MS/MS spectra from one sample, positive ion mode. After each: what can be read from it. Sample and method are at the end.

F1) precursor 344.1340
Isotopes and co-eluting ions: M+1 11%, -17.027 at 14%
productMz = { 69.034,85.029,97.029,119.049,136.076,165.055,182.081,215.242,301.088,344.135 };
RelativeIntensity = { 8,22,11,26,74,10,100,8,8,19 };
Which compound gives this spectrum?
The ion is C15H22NO8+. Likely class: Carboxylic acids and derivatives. It comes off at 4.8 min. Energy setting: 40.
Assigned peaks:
  m/z 344.135 C15H22NO8+ precursor
  m/z 182.081 C9H12NO3+
  m/z 165.055 C9H9O3+
  m/z 136.076 C8H10NO+
  m/z 119.049 C8H7O+
  m/z 97.029 C5H5O2+
  m/z 85.029 C4H5O2+
  m/z 69.034 C4H5O+

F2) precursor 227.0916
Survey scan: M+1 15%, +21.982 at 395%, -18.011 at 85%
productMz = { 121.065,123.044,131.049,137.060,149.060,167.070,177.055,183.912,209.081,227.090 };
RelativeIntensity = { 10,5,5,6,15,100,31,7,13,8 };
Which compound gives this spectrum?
C11H15O5+; most likely C11H14O5 as [M+H]+. No structure assigned. It comes off at 4.8 min. Energy setting: 40.
Assigned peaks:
  m/z 227.090 C11H15O5+ precursor
  m/z 209.081 C11H13O4+ (loss of H2O)
  m/z 177.055 C10H9O3+ (loss of CH6O2)
  m/z 167.070 C9H11O3+ (loss of C2H4O2)
  m/z 149.060 C9H9O2+ (loss of C2H6O3)
  m/z 137.060 C8H9O2+ (loss of C3H6O3)
  m/z 131.049 C9H7O+ (loss of C2H8O4)
  m/z 123.044 C7H7O2+
  m/z 121.065 C8H9O+

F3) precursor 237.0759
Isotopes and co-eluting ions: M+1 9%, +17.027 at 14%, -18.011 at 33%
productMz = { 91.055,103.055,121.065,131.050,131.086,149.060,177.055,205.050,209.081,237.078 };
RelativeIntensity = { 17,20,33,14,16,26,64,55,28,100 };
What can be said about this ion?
The ion is C12H13O5+. It comes off at 4.8 min. Energy setting: 40.
Assigned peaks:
  m/z 237.078 C12H13O5+ precursor
  m/z 209.081 C11H13O4+ (loss of CO)
  m/z 205.050 C11H9O4+ (loss of CH4O)
  m/z 177.055 C10H9O3+ (loss of C2H4O2)
  m/z 149.060 C9H9O2+ (loss of C3H4O3)
  m/z 131.086 C10H11+
  m/z 131.050 C9H7O+
  m/z 121.065 C8H9O+
  m/z 103.055 C8H7+
  m/z 91.055 C7H7+

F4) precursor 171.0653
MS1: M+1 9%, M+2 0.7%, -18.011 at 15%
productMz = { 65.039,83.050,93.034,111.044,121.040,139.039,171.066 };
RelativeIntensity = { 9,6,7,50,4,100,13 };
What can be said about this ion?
C8H11O4+; most likely C8H10O4 as [M+H]+. No structure assigned. It comes off at 4.8 min. Energy setting: 40.
Assigned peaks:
  m/z 171.066 C8H11O4+ precursor
  m/z 139.039 C7H7O3+ (loss of CH4O)
  m/z 111.044 C6H7O2+ (loss of C2H4O2)
  m/z 93.034 C6H5O+ (loss of C2H6O3)
  m/z 83.050 C5H7O+ (loss of C3H4O3)
  m/z 65.039 C5H5+

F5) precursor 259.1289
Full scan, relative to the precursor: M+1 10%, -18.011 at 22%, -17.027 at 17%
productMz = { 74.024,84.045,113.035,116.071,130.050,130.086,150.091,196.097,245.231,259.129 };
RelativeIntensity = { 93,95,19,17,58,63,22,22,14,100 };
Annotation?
C11H19N2O5+; most likely C11H18N2O5 as [M+H]+. No structure assigned. Likely class: Carboxylic acids and derivatives. It comes off at 4.8 min. Energy setting: 40.
Assigned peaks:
  m/z 259.129 C11H19N2O5+ precursor
  m/z 196.097 C10H14NO3+ (loss of CH5NO2)
  m/z 150.091 C9H12NO+
  m/z 130.086 C6H12NO2+
  m/z 130.050 C5H8NO3+
  m/z 116.071 C5H10NO2+
  m/z 113.035 C4H5N2O2+
  m/z 84.045 C4H6NO+
  m/z 74.024 C2H4NO2+
Chance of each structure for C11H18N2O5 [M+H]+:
  C=C(C)CC(NC(=O)CCC(N)C(=O)O)C(=O)O (in silico): 0.12
  something else: 0.88

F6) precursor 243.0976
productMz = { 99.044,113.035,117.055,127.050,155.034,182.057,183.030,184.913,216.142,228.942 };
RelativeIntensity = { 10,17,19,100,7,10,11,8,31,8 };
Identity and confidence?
C10H15N2O5+; most likely C10H14N2O5 as [M+H]+. No structure assigned. It comes off at 4.9 min. Energy setting: 40.
Assigned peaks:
  m/z 183.030 C8H7O5+ (loss of C2H8N2)
  m/z 155.034 C7H7O4+ (loss of C3H8N2O)
  m/z 127.050 C5H7N2O2+
  m/z 117.055 C5H9O3+
  m/z 113.035 C4H5N2O2+
  m/z 99.044 C5H7O2+
Chance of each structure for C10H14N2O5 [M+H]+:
  Thymidine, Cc1cn(C2CC(O)C(CO)O2)c(=O)[nH]c1=O: 0.09
  CC(=O)C1=NC(=O)N(C2CC(O)C(CO)O2)C1: 0.03
  something else: 0.88

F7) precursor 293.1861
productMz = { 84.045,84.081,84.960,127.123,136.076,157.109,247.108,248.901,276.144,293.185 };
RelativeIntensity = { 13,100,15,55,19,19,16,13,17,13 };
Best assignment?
The ion is C16H25N2O3+. It comes off at 4.9 min. Energy setting: 40.
Assigned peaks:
  m/z 293.185 C16H25N2O3+ precursor
  m/z 136.076 C8H10NO+
  m/z 127.123 C7H15N2+
  m/z 84.081 C5H10N+
  m/z 84.045 C4H6NO+

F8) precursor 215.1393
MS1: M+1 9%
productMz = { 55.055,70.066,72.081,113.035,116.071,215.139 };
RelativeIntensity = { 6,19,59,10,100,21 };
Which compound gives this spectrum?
Neutral formula C10H18N2O3 ([M+H]+); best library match Valylproline, SMILES C1(C(=O)O)CCCN1C(=O)C(N)C(C)C. It comes off at 4.9 min. Energy setting: 40.
Assigned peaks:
  m/z 215.139 C10H19N2O3+ precursor
  m/z 116.071 C5H10NO2+ from *N1CCCC1C(=O)O
  m/z 72.081 C4H10N+ valine immonium
  m/z 70.066 C4H8N+ pyrrolinium (proline/pyrrolidine immonium)
  m/z 55.055 C4H7+

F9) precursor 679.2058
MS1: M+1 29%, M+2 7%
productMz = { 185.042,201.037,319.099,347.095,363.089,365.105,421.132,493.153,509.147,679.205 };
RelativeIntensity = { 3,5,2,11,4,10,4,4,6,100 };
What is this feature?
C26H40NaO19+; most likely C26H40O19 as [M+Na]+. No structure assigned. It comes off at 4.9 min. Energy setting: 40.
Assigned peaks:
  m/z 679.205 C26H40NaO19+ precursor
  m/z 493.153 C18H30NaO14+
  m/z 421.132 C15H26NaO12+
  m/z 365.105 C12H22NaO11+
  m/z 347.095 C12H20NaO10+
  m/z 201.037 C6H10NaO6+
  m/z 185.042 C6H10NaO5+

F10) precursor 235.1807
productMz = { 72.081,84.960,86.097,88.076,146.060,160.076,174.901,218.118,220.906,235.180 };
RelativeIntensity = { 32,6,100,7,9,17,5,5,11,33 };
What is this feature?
C14H23N2O+; most likely C14H22N2O as [M+H]+. No structure assigned. Likely class: Carboxylic acids and derivatives. It comes off at 4.9 min. Energy setting: 40.
Assigned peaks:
  m/z 235.180 C14H23N2O+ precursor
  m/z 88.076 C4H10NO+
  m/z 86.097 C5H12N+
  m/z 72.081 C4H10N+

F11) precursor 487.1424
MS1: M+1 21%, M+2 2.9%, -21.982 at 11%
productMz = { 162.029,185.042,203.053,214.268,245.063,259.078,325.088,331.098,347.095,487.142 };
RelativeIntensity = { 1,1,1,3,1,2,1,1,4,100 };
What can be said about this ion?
C19H28NaO13+; most likely C19H28O13 as [M+Na]+. No structure assigned. It comes off at 4.9 min. Energy setting: 40.
Assigned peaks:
  m/z 487.142 C19H28NaO13+ precursor
  m/z 347.095 C12H20NaO10+
  m/z 245.063 C8H14NaO7+
  m/z 203.053 C6H12NaO6+
  m/z 185.042 C6H10NaO5+
  m/z 162.029 C7H7NaO3+•

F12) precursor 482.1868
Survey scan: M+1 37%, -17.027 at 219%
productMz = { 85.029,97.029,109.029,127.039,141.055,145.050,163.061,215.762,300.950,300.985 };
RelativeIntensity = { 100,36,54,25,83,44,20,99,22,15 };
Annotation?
C19H32NO13+; most likely C19H28O13 as [M+NH4]+. No structure assigned. It comes off at 4.9 min. Energy setting: 40.
Assigned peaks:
  m/z 163.061 C6H11O5+
  m/z 145.050 C6H9O4+
  m/z 141.055 C7H9O3+
  m/z 127.039 C6H7O3+
  m/z 109.029 C6H5O2+
  m/z 97.029 C5H5O2+
  m/z 85.029 C4H5O2+

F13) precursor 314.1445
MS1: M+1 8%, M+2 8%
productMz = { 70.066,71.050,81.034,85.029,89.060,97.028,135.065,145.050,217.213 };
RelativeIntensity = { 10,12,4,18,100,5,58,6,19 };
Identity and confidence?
The ion is C11H24NO9+. It comes off at 4.9 min. Energy setting: 40.
Assigned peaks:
  m/z 145.050 C6H9O4+
  m/z 135.065 C5H11O4+
  m/z 97.028 C5H5O2+
  m/z 89.060 C4H9O2+
  m/z 85.029 C4H5O2+
  m/z 81.034 C5H5O+
  m/z 71.050 C4H7O+

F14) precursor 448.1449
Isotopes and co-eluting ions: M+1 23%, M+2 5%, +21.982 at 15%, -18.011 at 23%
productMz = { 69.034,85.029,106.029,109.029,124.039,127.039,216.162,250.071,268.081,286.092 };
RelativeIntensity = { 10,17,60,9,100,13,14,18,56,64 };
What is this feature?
C18H26NO12+; most likely C18H25NO12 as [M+H]+. No structure assigned. It comes off at 4.9 min. Energy setting: 40.
Assigned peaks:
  m/z 286.092 C12H16NO7+
  m/z 250.071 C12H12NO5+
  m/z 127.039 C6H7O3+
  m/z 124.039 C6H6NO2+
  m/z 109.029 C6H5O2+
  m/z 106.029 C6H4NO+
  m/z 85.029 C4H5O2+
  m/z 69.034 C4H5O+

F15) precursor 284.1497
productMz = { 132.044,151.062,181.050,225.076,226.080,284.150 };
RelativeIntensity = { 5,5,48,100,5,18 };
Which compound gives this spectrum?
C14H22NO5+; most likely C14H22NO5 as [M]+. No structure assigned. Likely class: Benzene and substituted derivatives. It comes off at 4.9 min. Energy setting: 40.
Assigned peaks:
  m/z 284.150 C14H22NO5+ precursor
  m/z 225.076 C11H13O5+ (loss of C3H9N)
  m/z 181.050 C9H9O4+
  m/z 132.044 C8H6NO+
Chance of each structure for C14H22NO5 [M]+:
  COc1cc(C(=O)OCC[N+](C)(C)C)cc(OC)c1O (in silico): 0.15
  something else: 0.85

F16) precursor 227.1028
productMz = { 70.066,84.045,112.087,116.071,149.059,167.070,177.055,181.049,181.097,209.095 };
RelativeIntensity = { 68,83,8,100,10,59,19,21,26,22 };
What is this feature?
Formula C10H14N2O4, ion [M+H]+. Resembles PyroGlu-Pro (O=C(O)C1CCCN1C(=O)C1CCC(=O)N1) but not peak for peak; possibly an isomer. Compound class: Carboxylic acids and derivatives. It comes off at 5.0 min. Energy setting: 40.
Assigned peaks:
  m/z 181.097 C9H13N2O2+ (loss of CH2O2)
  m/z 167.070 C9H11O3+ (loss of CH4N2O)
  m/z 116.071 C5H10NO2+
  m/z 84.045 C4H6NO+
  m/z 70.066 C4H8N+

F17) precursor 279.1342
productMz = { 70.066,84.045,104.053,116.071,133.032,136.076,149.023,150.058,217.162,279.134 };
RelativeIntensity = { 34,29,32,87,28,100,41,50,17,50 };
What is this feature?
tyrosyl-proline, NC(Cc1ccc(O)cc1)C(=O)N1CCCC1C(=O)O or a close isomer (C14H18N2O4, [M+H]+). Likely class: Carboxylic acids and derivatives. It comes off at 5.0 min. Energy setting: 40.
Assigned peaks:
  m/z 279.134 C14H19N2O4+ precursor
  m/z 149.023 C8H5O3+
  m/z 136.076 C8H10NO+
  m/z 116.071 C5H10NO2+
  m/z 84.045 C4H6NO+
  m/z 70.066 C4H8N+
Chance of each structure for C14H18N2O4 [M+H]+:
  tyrosyl-proline, NC(Cc1ccc(O)cc1)C(=O)N1CCCC1C(=O)O: 0.90
  something else: 0.10

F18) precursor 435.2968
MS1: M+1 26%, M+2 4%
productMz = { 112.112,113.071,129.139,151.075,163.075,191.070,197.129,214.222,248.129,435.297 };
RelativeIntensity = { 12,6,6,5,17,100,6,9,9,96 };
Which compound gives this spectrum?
Ion C23H39N4O4+; neutral C23H38N4O4, RDBE 7; structure open. It comes off at 5.0 min. Energy setting: 40.
Assigned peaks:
  m/z 435.297 C23H39N4O4+ precursor
  m/z 248.129 C14H18NO3+
  m/z 197.129 C10H17N2O2+
  m/z 191.070 C11H11O3+
  m/z 163.075 C10H11O2+
  m/z 151.075 C9H11O2+
  m/z 129.139 C7H17N2+
  m/z 113.071 C5H9N2O+
  m/z 112.112 C7H14N+

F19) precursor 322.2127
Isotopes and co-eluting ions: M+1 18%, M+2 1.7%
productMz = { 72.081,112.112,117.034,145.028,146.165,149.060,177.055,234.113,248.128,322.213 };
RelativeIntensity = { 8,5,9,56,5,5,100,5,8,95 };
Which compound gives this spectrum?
C17H28N3O3+; most likely C17H27N3O3 as [M+H]+. No structure assigned. Likely class: Phenols. It comes off at 5.0 min. Energy setting: 40.
Assigned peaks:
  m/z 322.213 C17H28N3O3+ precursor
  m/z 248.128 C14H18NO3+ (loss of C3H10N2)
  m/z 234.113 C13H16NO3+ (loss of C4H12N2)
  m/z 177.055 C10H9O3+
  m/z 149.060 C9H9O2+
  m/z 146.165 C7H20N3+
  m/z 145.028 C9H5O2+
  m/z 117.034 C8H5O+
  m/z 112.112 C7H14N+
  m/z 72.081 C4H10N+
Chance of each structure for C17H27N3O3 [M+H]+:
  COc1cc(C=CC(=O)NCCCCNCCCN)ccc1O: 0.30
  COc1cc(C=CC(=O)NCCCNCCCCN)ccc1O (in silico): 0.07
  something else: 0.63

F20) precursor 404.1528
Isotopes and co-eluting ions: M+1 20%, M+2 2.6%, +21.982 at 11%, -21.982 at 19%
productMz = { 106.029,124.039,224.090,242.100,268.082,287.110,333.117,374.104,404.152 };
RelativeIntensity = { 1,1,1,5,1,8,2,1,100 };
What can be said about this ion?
C15H27NNaO10+; most likely C15H27NO10 as [M+Na]+. No structure assigned. It comes off at 5.0 min. Energy setting: 40.
Assigned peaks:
  m/z 404.152 C15H27NNaO10+ precursor
  m/z 333.117 C12H22NaO9+ (loss of C3H5NO)
  m/z 287.110 C11H20NaO7+
  m/z 268.082 C12H14NO6+
  m/z 242.100 C9H17NNaO5+
  m/z 224.090 C9H15NNaO4+
  m/z 124.039 C6H6NO2+
  m/z 106.029 C6H4NO+
Chance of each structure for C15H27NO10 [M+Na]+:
  CC(C)(COC1OC(CO)C(O)C(O)C1O)C(O)C(=O)NCCC(=O)O: 0.19
  something else: 0.81

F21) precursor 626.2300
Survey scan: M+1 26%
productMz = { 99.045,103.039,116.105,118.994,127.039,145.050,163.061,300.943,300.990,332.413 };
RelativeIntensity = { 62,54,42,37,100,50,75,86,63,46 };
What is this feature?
C25H40NO17+; most likely C25H36O17 as [M+NH4]+. No structure assigned. Likely class: Saccharolipids. It comes off at 5.0 min. Energy setting: 40.
Assigned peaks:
  m/z 300.990 C3H9O16+
  m/z 163.061 C6H11O5+
  m/z 145.050 C6H9O4+
  m/z 127.039 C6H7O3+
  m/z 103.039 C4H7O3+
  m/z 99.045 C5H7O2+

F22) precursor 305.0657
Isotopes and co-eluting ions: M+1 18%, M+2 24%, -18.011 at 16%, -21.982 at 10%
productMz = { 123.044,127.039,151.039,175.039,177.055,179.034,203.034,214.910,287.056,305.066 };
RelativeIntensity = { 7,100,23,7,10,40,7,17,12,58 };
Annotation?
The ion is C15H13O7+. It comes off at 5.0 min. Energy setting: 40.
Assigned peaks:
  m/z 305.066 C15H13O7+ precursor
  m/z 287.056 C15H11O6+ (loss of H2O)
  m/z 203.034 C11H7O4+
  m/z 179.034 C9H7O4+
  m/z 177.055 C10H9O3+
  m/z 175.039 C10H7O3+
  m/z 151.039 C8H7O3+
  m/z 127.039 C6H7O3+
  m/z 123.044 C7H7O2+

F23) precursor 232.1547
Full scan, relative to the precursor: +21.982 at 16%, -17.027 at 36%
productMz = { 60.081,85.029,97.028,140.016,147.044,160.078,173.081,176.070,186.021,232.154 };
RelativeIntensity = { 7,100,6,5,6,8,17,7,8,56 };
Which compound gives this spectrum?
CAR 4:0, C11H21NO4, [M+H]+; acylcarnitine by its class-specific fragments. It comes off at 5.0 min. Energy setting: 40.
Assigned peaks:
  m/z 232.154 C11H22NO4+ precursor
  m/z 173.081 C8H13O4+ (loss of C3H9N)
  m/z 97.028 C5H5O2+
  m/z 85.029 C4H5O2+
  m/z 60.081 C3H10N+

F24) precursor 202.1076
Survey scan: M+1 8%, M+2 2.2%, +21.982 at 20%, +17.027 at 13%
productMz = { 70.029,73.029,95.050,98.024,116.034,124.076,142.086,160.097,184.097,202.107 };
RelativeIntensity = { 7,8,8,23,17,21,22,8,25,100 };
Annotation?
The ion is C9H16NO4+. Likely class: Organooxygen compounds. It comes off at 5.1 min. Energy setting: 40.
Assigned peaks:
  m/z 202.107 C9H16NO4+ precursor
  m/z 184.097 C9H14NO3+ (loss of H2O)
  m/z 160.097 C7H14NO3+ (loss of C2H2O)
  m/z 142.086 C7H12NO2+ (loss of C2H4O2)
  m/z 124.076 C7H10NO+ (loss of C2H6O3)
  m/z 116.034 C4H6NO3+ (loss of C5H10O)
  m/z 98.024 C4H4NO2+
  m/z 95.050 C6H7O+
  m/z 73.029 C3H5O2+
  m/z 70.029 C3H4NO+

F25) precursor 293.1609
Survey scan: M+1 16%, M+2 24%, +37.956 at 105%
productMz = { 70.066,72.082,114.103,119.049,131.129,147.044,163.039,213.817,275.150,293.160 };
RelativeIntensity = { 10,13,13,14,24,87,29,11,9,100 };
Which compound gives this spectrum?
C14H21N4O3+; most likely C14H20N4O3 as [M+H]+. No structure assigned. It comes off at 5.1 min. Energy setting: 40.
Assigned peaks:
  m/z 293.160 C14H21N4O3+ precursor
  m/z 163.039 C9H7O3+
  m/z 147.044 C9H7O2+
  m/z 131.129 C5H15N4+
  m/z 119.049 C8H7O+
  m/z 114.103 C5H12N3+
  m/z 72.082 C4H10N+
  m/z 70.066 C4H8N+

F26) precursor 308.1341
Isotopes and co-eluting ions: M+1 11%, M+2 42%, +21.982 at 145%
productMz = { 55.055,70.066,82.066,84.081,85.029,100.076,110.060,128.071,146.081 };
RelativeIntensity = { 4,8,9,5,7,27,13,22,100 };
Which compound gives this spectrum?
C12H22NO8+; most likely C12H21NO8 as [M+H]+. No structure assigned. It comes off at 5.1 min. Energy setting: 40.
Assigned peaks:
  m/z 146.081 C6H12NO3+
  m/z 128.071 C6H10NO2+
  m/z 110.060 C6H8NO+
  m/z 100.076 C5H10NO+
  m/z 85.029 C4H5O2+
  m/z 84.081 C5H10N+
  m/z 82.066 C5H8N+
  m/z 70.066 C4H8N+
  m/z 55.055 C4H7+

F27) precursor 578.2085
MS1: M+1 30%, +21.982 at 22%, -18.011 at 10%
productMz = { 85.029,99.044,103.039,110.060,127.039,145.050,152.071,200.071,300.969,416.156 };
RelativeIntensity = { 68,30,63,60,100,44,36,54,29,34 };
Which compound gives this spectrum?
The ion is C24H36NO15+. It comes off at 5.1 min. Energy setting: 40.
Assigned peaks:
  m/z 416.156 C18H26NO10+
  m/z 300.969 C6H5O14+
  m/z 200.071 C12H10NO2+
  m/z 152.071 C8H10NO2+
  m/z 145.050 C6H9O4+
  m/z 127.039 C6H7O3+
  m/z 110.060 C6H8NO+
  m/z 103.039 C4H7O3+
  m/z 99.044 C5H7O2+
  m/z 85.029 C4H5O2+

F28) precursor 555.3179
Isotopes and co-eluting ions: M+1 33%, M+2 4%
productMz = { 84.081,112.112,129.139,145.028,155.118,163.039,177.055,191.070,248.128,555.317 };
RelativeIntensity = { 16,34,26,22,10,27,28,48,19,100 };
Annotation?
C30H43N4O6+; most likely C30H42N4O6 as [M+H]+. No structure assigned. It comes off at 5.1 min. Energy setting: 40.
Assigned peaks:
  m/z 555.317 C30H43N4O6+ precursor
  m/z 248.128 C12H16N4O2+•
  m/z 191.070 C11H11O3+
  m/z 177.055 C10H9O3+
  m/z 163.039 C9H7O3+
  m/z 155.118 C8H15N2O+
  m/z 145.028 C9H5O2+
  m/z 129.139 C7H17N2+
  m/z 112.112 C7H14N+
  m/z 84.081 C5H10N+

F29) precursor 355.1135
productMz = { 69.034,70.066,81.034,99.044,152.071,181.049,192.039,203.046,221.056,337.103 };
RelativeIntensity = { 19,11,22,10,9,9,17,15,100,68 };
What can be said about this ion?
C15H19N2O8+; most likely C15H18N2O8 as [M+H]+. No structure assigned. It comes off at 5.1 min. Energy setting: 40.
Assigned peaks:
  m/z 221.056 C10H9N2O4+
  m/z 203.046 C10H7N2O3+
  m/z 181.049 C9H9O4+
  m/z 152.071 C8H10NO2+
  m/z 99.044 C5H7O2+
  m/z 81.034 C5H5O+
  m/z 70.066 C4H8N+
  m/z 69.034 C4H5O+

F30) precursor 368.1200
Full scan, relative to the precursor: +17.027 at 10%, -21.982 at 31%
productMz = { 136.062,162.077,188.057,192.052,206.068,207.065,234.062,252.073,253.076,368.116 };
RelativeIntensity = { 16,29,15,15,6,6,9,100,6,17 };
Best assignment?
C14H18N5O7+; most likely C14H17N5O7 as [M+H]+. No structure assigned. Likely class: Purine nucleosides. It comes off at 5.1 min. Energy setting: 40.
Assigned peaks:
  m/z 252.073 C9H10N5O4+
  m/z 207.065 C11H11O4+
  m/z 206.068 C8H8N5O2+
  m/z 188.057 C8H6N5O+
Chance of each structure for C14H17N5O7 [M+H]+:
  O=C(O)CC(Nc1ncnc2c1ncn2C1CC(O)C(CO)O1)C(=O)O (in silico): 0.21
  something else: 0.79

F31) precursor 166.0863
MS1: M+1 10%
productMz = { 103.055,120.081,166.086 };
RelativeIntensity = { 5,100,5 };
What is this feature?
The ion is C9H12NO2+. Likely class: Carboxylic acids and derivatives. Possibly formed in the source. It comes off at 5.1 min. Energy setting: 40.
Assigned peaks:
  m/z 166.086 C9H12NO2+ precursor
  m/z 120.081 C8H10N+ (loss of CH2O2)
  m/z 103.055 C8H7+ (loss of CH5NO2)

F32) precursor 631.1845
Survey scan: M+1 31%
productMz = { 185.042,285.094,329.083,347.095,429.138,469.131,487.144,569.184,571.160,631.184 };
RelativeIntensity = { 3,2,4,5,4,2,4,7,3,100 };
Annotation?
C25H36NaO17+; most likely C25H36O17 as [M+Na]+. No structure assigned. It comes off at 5.1 min. Energy setting: 40.
Assigned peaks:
  m/z 631.184 C25H36NaO17+ precursor
  m/z 569.184 C24H34NaO14+ (loss of CH2O3)
  m/z 487.144 C19H28NaO13+
  m/z 429.138 C17H26NaO11+
  m/z 347.095 C12H20NaO10+
  m/z 329.083 C21H13O4+
  m/z 185.042 C6H10NaO5+

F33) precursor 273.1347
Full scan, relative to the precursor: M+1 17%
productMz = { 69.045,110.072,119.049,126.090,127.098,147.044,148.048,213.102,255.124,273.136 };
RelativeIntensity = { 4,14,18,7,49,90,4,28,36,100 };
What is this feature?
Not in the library, but it fragments like Coumaroyl agmatine (NC(N)=NCCCCNC(=O)C=Cc1ccc(O)cc1) offset by -4.0313 = -H4. So [M+H]+ of C14H16N4O2. The link is tentative. It comes off at 5.1 min. Energy setting: 40.
Assigned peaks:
  m/z 273.136 C14H17N4O2+ precursor
  m/z 213.102 C13H13N2O+ (loss of CH4N2O)
  m/z 147.044 C9H7O2+
  m/z 127.098 C5H11N4+
  m/z 119.049 C8H7O+
  m/z 110.072 C5H8N3+

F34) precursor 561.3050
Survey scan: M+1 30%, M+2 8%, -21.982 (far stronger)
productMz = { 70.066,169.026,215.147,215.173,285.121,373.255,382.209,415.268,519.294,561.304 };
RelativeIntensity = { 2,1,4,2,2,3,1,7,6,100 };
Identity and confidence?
C30H42N4NaO5+; most likely C30H42N4O5 as [M+Na]+. No structure assigned. Another ion of the same compound would help confirm this. It comes off at 5.1 min. Energy setting: 40.
Assigned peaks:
  m/z 561.304 C30H42N4NaO5+ precursor
  m/z 519.294 C28H40N4NaO4+ (loss of C2H2O)
  m/z 415.268 C21H36N4NaO3+
  m/z 373.255 C27H33O+
  m/z 169.026 C9H6NaO2+
  m/z 70.066 C4H8N+

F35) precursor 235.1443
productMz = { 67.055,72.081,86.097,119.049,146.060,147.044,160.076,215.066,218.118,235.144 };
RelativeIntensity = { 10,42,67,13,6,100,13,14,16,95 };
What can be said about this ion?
C13H19N2O2+; most likely C13H18N2O2 as [M+H]+. No structure assigned. It comes off at 5.1 min. Energy setting: 40.
Assigned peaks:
  m/z 235.144 C13H19N2O2+ precursor
  m/z 218.118 C13H16NO2+ (loss of NH3)
  m/z 160.076 C10H10NO+ (loss of C3H9NO)
  m/z 147.044 C9H7O2+ (loss of C4H12N2)
  m/z 146.060 C9H8NO+ (loss of C4H11NO)
  m/z 119.049 C8H7O+
  m/z 86.097 C5H12N+
  m/z 72.081 C4H10N+
  m/z 67.055 C5H7+
Chance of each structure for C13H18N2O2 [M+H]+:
  Coumaroyl putrescin, NCCCCNC(=O)C=Cc1ccc(O)cc1: 0.06
  N-(4-aminobutyl)-3-(3-hydroxyphenyl)prop-2-enamide, NCCCCNC(=O)C=Cc1cccc(O)c1: 0.05
  something else: 0.89

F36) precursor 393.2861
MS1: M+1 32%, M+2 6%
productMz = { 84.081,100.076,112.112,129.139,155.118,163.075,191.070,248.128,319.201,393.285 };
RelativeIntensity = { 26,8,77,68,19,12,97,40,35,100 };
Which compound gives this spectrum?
C21H37N4O3+; most likely C21H36N4O3 as [M+H]+. No structure assigned. It comes off at 5.1 min. Energy setting: 40.
Assigned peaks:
  m/z 393.285 C21H37N4O3+ precursor
  m/z 191.070 C11H11O3+
  m/z 163.075 C10H11O2+
  m/z 155.118 C8H15N2O+
  m/z 129.139 C7H17N2+
  m/z 112.112 C7H14N+
  m/z 100.076 C5H10NO+
  m/z 84.081 C5H10N+
Chance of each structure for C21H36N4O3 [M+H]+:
  COc1ccc(C=CC(=O)NCCCNCCCCNCCCN)cc1OC (in silico): 0.15
  something else: 0.85

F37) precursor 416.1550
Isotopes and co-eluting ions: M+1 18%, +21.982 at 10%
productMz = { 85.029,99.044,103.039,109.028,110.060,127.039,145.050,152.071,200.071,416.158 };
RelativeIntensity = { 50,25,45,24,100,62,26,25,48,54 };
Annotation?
The ion is C18H26NO10+. Likely class: Saccharolipids. It comes off at 5.1 min. Energy setting: 40.
Assigned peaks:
  m/z 416.158 C18H26NO10+ precursor
  m/z 200.071 C12H10NO2+
  m/z 152.071 C8H10NO2+
  m/z 145.050 C6H9O4+
  m/z 127.039 C6H7O3+
  m/z 110.060 C6H8NO+
  m/z 109.028 C6H5O2+
  m/z 103.039 C4H7O3+
  m/z 99.044 C5H7O2+
  m/z 85.029 C4H5O2+

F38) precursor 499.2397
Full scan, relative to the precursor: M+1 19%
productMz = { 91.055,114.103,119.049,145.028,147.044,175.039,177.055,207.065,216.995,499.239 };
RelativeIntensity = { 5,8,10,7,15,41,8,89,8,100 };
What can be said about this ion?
C22H35N4O9+; most likely C22H34N4O9 as [M+H]+. No structure assigned. It comes off at 5.1 min. Energy setting: 40.
Assigned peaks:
  m/z 499.239 C22H35N4O9+ precursor
  m/z 207.065 C11H11O4+
  m/z 177.055 C10H9O3+
  m/z 175.039 C10H7O3+
  m/z 147.044 C9H7O2+
  m/z 145.028 C9H5O2+
  m/z 119.049 C8H7O+
  m/z 114.103 C5H12N3+
  m/z 91.055 C7H7+

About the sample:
Organism: Triticum aestivum
Instrument: Thermo Q Exactive HF-X Orbitrap
Sample metadata: method: positive polarity, C18; material: grain; extract: 80% methanol; strain: Zhoumai 22; chromatography: Reversed phase; Thermo Hypersil GOLD C18 (100 x 2.1mm, 1.9um); cultivar: ZM22
Study: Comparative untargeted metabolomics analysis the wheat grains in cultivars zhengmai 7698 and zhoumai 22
